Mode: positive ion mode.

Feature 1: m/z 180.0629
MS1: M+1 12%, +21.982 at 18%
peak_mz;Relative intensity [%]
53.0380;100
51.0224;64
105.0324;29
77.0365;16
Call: Composition C9H10NO3+; not identified further. Class: Benzene and substituted derivatives. (p = 1.00). Eluted at 417 s. CE 20.
Assigned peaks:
  51.0224 C4H3+
  53.0380 C4H5+
  77.0365 C6H5+
  105.0324 C7H5O+ (loss of C2H5NO2)

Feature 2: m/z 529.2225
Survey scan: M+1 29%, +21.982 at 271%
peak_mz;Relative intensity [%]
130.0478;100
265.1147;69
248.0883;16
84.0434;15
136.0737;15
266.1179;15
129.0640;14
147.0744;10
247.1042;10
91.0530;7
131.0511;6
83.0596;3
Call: Composition C26H33N4O8+; not identified further. Class: Carboxylic acids and derivatives. (p = 1.00). Eluted at 416 s. CE 20.
Assigned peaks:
  84.0434 C4H6NO+
  91.0530 C7H7+
  129.0640 C5H9N2O2+
  147.0744 C5H11N2O3+

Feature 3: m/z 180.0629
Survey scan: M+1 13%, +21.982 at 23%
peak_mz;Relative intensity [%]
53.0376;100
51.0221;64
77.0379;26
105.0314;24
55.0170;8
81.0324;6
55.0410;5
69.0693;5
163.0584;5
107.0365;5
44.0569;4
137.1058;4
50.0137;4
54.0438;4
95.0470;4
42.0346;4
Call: Composition C9H10NO3+; not identified further. Class: Benzene and substituted derivatives. (p = 1.00). Eluted at 416 s. CE 20.
Assigned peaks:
  51.0221 C4H3+
  53.0376 C4H5+
  55.0170 C3H3O+
  77.0379 C6H5+
  81.0324 C5H5O+ (loss of C4H5NO2)
  105.0314 C7H5O+ (loss of C2H5NO2)

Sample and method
Species: Homo sapiens
Instrument: Bruker TIMS tof MS
Material: urine
Extract: FASP filtrate
Run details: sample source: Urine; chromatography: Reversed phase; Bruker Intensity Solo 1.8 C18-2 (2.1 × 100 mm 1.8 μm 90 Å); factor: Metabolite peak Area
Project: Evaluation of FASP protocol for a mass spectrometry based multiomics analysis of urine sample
